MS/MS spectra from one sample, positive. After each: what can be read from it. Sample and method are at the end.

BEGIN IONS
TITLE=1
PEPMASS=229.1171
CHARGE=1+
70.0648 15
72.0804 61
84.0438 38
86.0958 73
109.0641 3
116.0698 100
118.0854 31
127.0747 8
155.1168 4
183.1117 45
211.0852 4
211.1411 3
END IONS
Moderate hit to Pyroglutamylvaline, CC(C)C(NC(=O)C1CCC(=O)N1)C(=O)O; C10H16N2O4 as [M+H]+. The formula is firmer than the structure. Retention time: 3.0 min.
Annotated peaks: 70.0648 C4H8N+; 72.0804 C4H10N+; 84.0438 C4H6NO+; 86.0958 C5H12N+; 116.0698 C5H10NO2+; 118.0854 C5H12NO2+; 155.1168 C8H15N2O+ loss of C2H2O3; 183.1117 C9H15N2O2+ loss of CH2O2

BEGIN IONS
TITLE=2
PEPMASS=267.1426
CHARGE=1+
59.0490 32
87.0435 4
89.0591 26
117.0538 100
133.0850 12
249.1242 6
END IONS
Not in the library, but it fragments like 2,5,8,11,14-Pentaoxahexadecan-16-ol (COCCOCCOCCOCCOCCO) offset by +13.9793 = +O -H2. Ion C11H23O7+, neutral C11H22O7. Probably CH2 oxidized to a carbonyl; the site is not known. The scaffold is a hypothesis. Retention time: 3.7 min.
Annotated peaks: 59.0490 C3H7O+; 87.0435 C4H7O2+; 89.0591 C4H9O2+; 117.0538 C5H9O3+; 133.0850 C6H13O3+

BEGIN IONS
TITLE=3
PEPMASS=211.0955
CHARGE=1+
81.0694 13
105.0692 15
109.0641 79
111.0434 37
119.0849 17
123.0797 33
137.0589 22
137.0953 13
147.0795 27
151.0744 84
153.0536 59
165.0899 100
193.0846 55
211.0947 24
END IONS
Level 3: related to the [M+H-H2O]+ ion of artemisinin, CC1CCC2C(C)C(=O)OC3OC4(C)CCC1C32OO4, with -C4H6 (-54.0470 Da). That gives C11H15O4+. The scaffold is a hypothesis. Retention time: 4.3 min.
Annotated peaks: 81.0694 C6H9+; 105.0692 C8H9+; 109.0641 C7H9O+; 111.0434 C6H7O2+; 119.0849 C9H11+ loss of C2H4O4; 123.0797 C8H11O+ loss of C3H4O3; 137.0589 C8H9O2+ loss of C3H6O2; 137.0953 C9H13O+ loss of C2H2O3; 147.0795 C10H11O+ loss of CH2O2 + H2O; 151.0744 C9H11O2+ loss of C2H4O2; 153.0536 C8H9O3+ loss of C3H6O; 165.0899 C10H13O2+ loss of CH2O2; 193.0846 C11H13O3+ loss of H2O; 211.0947 precursor

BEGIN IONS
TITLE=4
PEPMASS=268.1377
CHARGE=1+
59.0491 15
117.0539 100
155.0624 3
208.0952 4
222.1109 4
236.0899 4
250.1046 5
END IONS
Likely formula C10H18O7 ([M+NH4]+, ion C10H22NO7+). Class: Carboxylic acids and derivatives. (p = 0.97). Retention time: 4.4 min.
Annotated peaks: 59.0491 C3H7O+; 117.0539 C5H9O3+

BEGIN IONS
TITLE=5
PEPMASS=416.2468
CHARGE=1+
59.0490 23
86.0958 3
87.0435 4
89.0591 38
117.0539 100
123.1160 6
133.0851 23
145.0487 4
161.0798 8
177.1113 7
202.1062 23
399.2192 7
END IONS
Ion formula C17H38NO10+; adduct and structure open. (p = 0.99). Retention time: 4.5 min.
Annotated peaks: 59.0490 C3H7O+; 89.0591 C4H9O2+; 117.0539 C5H9O3+; 123.1160 C9H15+; 133.0851 C6H13O3+; 145.0487 C6H9O4+; 161.0798 C7H13O4+; 177.1113 C8H17O4+; 202.1062 C9H16NO4+

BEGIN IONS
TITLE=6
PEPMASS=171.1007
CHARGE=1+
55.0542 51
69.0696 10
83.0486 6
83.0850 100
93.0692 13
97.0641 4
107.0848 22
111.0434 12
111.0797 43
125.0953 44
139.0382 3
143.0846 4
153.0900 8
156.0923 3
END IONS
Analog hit: Suberic acid | O=C(O)CCCCCCC(=O)O | [M+H-H2O]+ | delta +14.0157 | +CH2. Ion formula C9H15O3+. The formula is firmer than the structure. Retention time: 4.9 min.
Annotated peaks: 55.0542 C4H7+; 69.0696 C5H9+; 83.0850 C6H11+ loss of C3H4O3; 93.0692 C7H9+ loss of C2H6O3; 97.0641 C6H9O+ loss of C3H6O2; 107.0848 C8H11+ loss of CH2O2 + H2O; 111.0797 C7H11O+ loss of C2H4O2; 125.0953 C8H13O+ loss of CH2O2; 153.0900 C9H13O2+ loss of H2O

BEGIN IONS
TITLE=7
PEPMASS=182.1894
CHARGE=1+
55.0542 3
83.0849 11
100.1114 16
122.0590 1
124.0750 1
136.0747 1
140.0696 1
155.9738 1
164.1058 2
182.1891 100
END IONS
Ion formula C12H24N+; adduct and structure open. (p = 1.00). Retention time: 4.9 min.
Annotated peaks: 55.0542 C4H7+; 83.0849 C6H11+ loss of C6H13N; 100.1114 C6H14N+ loss of C6H10; 182.1891 precursor

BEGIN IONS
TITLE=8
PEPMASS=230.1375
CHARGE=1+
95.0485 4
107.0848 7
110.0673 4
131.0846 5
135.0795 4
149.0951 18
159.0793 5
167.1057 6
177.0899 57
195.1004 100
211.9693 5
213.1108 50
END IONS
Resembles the [M+NH4]+ spectrum of Isolactarorufin (CC1(C)CC2C(C1)C(C)(O)C13CC1(COC3=O)C2O, m/z 284.1856); the precursor differs by -C4H6. That gives C11H16O4 ([M+NH4]+). The scaffold is a hypothesis. Retention time: 5.1 min.
Annotated peaks: 95.0485 C6H7O+; 107.0848 C8H11+; 131.0846 C10H11+ loss of CH9NO4; 135.0795 C9H11O+ loss of C2H9NO3; 149.0951 C10H13O+ loss of CH7NO3; 159.0793 C11H11O+ loss of H9NO3; 167.1057 C10H15O2+ loss of CH5NO2; 177.0899 C11H13O2+ loss of 2 H2O + NH3; 195.1004 C11H15O3+ loss of H2O + NH3; 213.1108 C11H17O4+ loss of NH3

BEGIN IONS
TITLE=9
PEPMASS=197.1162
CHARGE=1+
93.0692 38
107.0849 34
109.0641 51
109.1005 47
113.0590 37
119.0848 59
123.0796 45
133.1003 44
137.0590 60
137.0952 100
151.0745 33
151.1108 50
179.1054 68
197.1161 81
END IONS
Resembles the [M+H-H2O]+ spectrum of 5-(6-Methyl-6-hydroxyheptyl)furan-2(5H)-one (CC(C)(O)CCCCCC1C=CC(=O)O1, m/z 195.1380); the precursor differs by +O -CH2. Ion formula C11H17O3+. The formula is firmer than the structure. Retention time: 5.3 min.
Annotated peaks: 93.0692 C7H9+; 107.0849 C8H11+ loss of C3H6O3; 109.0641 C7H9O+ loss of C4H8O2; 109.1005 C8H13+ loss of C3H4O3; 113.0590 C6H9O2+ loss of C5H8O; 119.0848 C9H11+ loss of C2H6O3; 123.0796 C8H11O+ loss of C3H6O2; 133.1003 C10H13+ loss of CH2O2 + H2O; 137.0590 C8H9O2+ loss of C3H8O; 137.0952 C9H13O+ loss of C2H4O2; 151.0745 C9H11O2+ loss of C2H6O; 151.1108 C10H15O+ loss of CH2O2; 179.1054 C11H15O2+ loss of H2O; 197.1161 precursor

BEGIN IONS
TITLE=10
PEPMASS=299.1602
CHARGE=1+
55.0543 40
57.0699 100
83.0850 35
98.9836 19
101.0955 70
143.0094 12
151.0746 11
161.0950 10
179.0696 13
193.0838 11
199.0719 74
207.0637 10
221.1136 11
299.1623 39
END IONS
Ion formula C12H28O6P+; adduct and structure open. (p = 0.99). Retention time: 6.2 min.
Annotated peaks: 55.0543 C4H7+; 57.0699 C4H9+; 83.0850 C6H11+; 98.9836 H4O4P+; 101.0955 C6H13O+; 143.0094 C2H8O5P+; 151.0746 C9H11O2+; 161.0950 C11H13O+; 199.0719 C6H16O5P+; 299.1623 precursor

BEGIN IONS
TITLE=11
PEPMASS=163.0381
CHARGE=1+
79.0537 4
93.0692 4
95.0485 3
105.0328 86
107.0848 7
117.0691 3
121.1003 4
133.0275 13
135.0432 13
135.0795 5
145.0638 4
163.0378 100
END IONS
Ion formula C9H7O3+; adduct and structure open. (p = 0.99). Retention time: 7.3 min.
Annotated peaks: 79.0537 C6H7+ loss of C3O3; 105.0328 C7H5O+ loss of C2H2O2; 133.0275 C8H5O2+ loss of CH2O; 135.0432 C8H7O2+ loss of CO; 163.0378 precursor

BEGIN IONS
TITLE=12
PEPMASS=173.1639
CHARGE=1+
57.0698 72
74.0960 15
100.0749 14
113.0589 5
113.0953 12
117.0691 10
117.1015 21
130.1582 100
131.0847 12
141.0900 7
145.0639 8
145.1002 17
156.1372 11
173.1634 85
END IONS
Likely formula C9H20N2O ([M+H]+, ion C9H21N2O+). (p = 0.96). Retention time: 7.4 min.
Structure candidates for C9H20N2O [M+H]+, most likely first: 1,1-dibutylurea, CCCCN(CCCC)C(N)=O 0.20; none of these 0.80
Annotated peaks: 57.0698 C4H9+; 74.0960 C4H12N+ loss of C5H9NO; 100.0749 C5H10NO+ loss of C4H11N; 113.0953 C7H13O+ loss of C2H8N2; 117.1015 C5H13N2O+ loss of C4H8; 130.1582 C8H20N+ loss of HNCO; 156.1372 C9H18NO+ loss of NH3; 173.1634 precursor

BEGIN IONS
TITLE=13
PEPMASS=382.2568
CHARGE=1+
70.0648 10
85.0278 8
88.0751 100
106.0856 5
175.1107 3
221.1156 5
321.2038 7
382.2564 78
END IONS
Likely formula C21H35NO5 ([M+H]+, ion C21H36NO5+). (p = 0.94). Retention time: 7.5 min.
Annotated peaks: 70.0648 C4H8N+; 85.0278 C4H5O2+; 88.0751 C4H10NO+; 106.0856 C4H12NO2+; 382.2564 precursor

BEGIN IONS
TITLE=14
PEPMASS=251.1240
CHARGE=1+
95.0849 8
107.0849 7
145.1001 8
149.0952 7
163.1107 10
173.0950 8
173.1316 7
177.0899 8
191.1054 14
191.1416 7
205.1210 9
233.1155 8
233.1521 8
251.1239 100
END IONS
Likely formula C12H20O4 ([M+Na]+, ion C12H20NaO4+). (p = 0.90). Retention time: 8.2 min.
Annotated peaks: 95.0849 C7H11+; 107.0849 C8H11+; 145.1001 C11H13+; 149.0952 C10H13O+; 163.1107 C11H15O+ loss of CH5NaO3; 173.0950 C12H13O+ loss of H7NaO3; 177.0899 C11H13O2+ loss of CH7NaO2; 191.1054 C12H15O2+ loss of H5NaO2; 251.1239 precursor

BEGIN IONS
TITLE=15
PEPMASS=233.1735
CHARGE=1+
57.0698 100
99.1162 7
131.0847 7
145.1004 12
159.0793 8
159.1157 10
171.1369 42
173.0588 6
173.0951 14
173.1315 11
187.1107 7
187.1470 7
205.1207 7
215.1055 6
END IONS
Likely formula C12H24O4 ([M+H]+, ion C12H25O4+). (p = 0.97). Retention time: 8.6 min.
Annotated peaks: 57.0698 C4H9+; 99.1162 C7H15+; 131.0847 C10H11+; 145.1004 C11H13+ loss of CH12O4; 171.1369 C10H19O2+ loss of C2H6O2

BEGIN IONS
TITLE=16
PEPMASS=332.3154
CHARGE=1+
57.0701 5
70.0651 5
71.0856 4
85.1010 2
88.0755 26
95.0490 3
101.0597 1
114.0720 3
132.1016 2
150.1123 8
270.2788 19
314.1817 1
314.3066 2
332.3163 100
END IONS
Ion formula C19H42NO3+; adduct and structure open. (p = 1.00). Retention time: 8.9 min.
Annotated peaks: 57.0701 C4H9+; 70.0651 C4H8N+; 71.0856 C5H11+; 85.1010 C6H13+; 88.0755 C4H10NO+; 95.0490 C6H7O+; 101.0597 C5H9O2+; 132.1016 C6H14NO2+; 150.1123 C6H16NO3+; 270.2788 C17H36NO+ loss of C2H6O2; 332.3163 precursor

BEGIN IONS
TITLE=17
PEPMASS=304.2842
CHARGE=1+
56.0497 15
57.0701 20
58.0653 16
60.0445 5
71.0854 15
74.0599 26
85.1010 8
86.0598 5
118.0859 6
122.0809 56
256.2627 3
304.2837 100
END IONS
Ion formula C17H38NO3+; adduct and structure open. (p = 0.96). Retention time: 9.0 min.
Annotated peaks: 56.0497 C3H6N+; 57.0701 C4H9+; 58.0653 C3H8N+; 60.0445 C2H6NO+; 71.0854 C5H11+; 74.0599 C3H8NO+; 85.1010 C6H13+; 86.0598 C4H8NO+; 118.0859 C5H12NO2+; 122.0809 C4H12NO3+; 256.2627 C16H34NO+ loss of CH4O2; 304.2837 precursor

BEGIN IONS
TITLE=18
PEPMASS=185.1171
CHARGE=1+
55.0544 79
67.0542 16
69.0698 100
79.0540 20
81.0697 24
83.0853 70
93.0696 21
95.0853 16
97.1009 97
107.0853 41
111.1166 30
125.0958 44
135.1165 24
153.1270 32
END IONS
Level 3: related to the [M+H]+ ion of 3-Hydroxydecanoic acid, CCCCCCCC(O)CC(=O)O, with -H4 (-4.0313 Da). So [M+H]+ of C10H16O3. Suggests four fewer hydrogens (two more double bonds or rings). The formula is firmer than the structure. Retention time: 9.3 min.
Annotated peaks: 55.0544 C4H7+; 67.0542 C5H7+; 69.0698 C5H9+; 79.0540 C6H7+; 81.0697 C6H9+; 83.0853 C6H11+; 93.0696 C7H9+ loss of C3H8O3; 95.0853 C7H11+ loss of C3H6O3; 107.0853 C8H11+ loss of C2H6O3; 111.1166 C8H15+ loss of C2H2O3; 125.0958 C8H13O+ loss of C2H4O2

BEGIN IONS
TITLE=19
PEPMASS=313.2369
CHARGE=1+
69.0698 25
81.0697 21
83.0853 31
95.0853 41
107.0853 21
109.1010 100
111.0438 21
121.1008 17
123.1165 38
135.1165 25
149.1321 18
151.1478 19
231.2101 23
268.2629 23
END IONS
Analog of FA 16:1; mass difference +58.0055, +C2H2O2. Ion C18H33O4+, neutral C18H32O4. The link is tentative. Retention time: 9.5 min.
Annotated peaks: 69.0698 C5H9+; 81.0697 C6H9+; 83.0853 C6H11+; 95.0853 C7H11+; 107.0853 C8H11+; 109.1010 C8H13+; 121.1008 C9H13+; 123.1165 C9H15+; 135.1165 C10H15+; 149.1321 C11H17+; 151.1478 C11H19+

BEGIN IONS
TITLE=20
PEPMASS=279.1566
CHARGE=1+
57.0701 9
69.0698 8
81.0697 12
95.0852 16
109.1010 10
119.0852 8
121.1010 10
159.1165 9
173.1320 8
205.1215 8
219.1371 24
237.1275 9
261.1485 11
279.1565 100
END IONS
Ion formula C14H24NaO4+; adduct and structure open. This ion alone may not settle the call. (p = 0.95). Retention time: 9.5 min.
Annotated peaks: 57.0701 C4H9+; 69.0698 C5H9+; 81.0697 C6H9+; 95.0852 C7H11+; 109.1010 C8H13+; 119.0852 C9H11+; 121.1010 C9H13+; 159.1165 C12H15+; 173.1320 C13H17+; 205.1215 C13H17O2+ loss of CH7NaO2; 219.1371 C14H19O2+ loss of H5NaO2; 279.1565 precursor

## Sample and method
Source given for the study: environmental samples
Study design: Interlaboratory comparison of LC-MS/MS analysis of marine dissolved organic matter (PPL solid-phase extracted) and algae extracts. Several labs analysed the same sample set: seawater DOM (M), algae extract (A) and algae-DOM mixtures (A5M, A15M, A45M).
Extract: PPL solid-phase extraction
Method: laboratory 16
Material: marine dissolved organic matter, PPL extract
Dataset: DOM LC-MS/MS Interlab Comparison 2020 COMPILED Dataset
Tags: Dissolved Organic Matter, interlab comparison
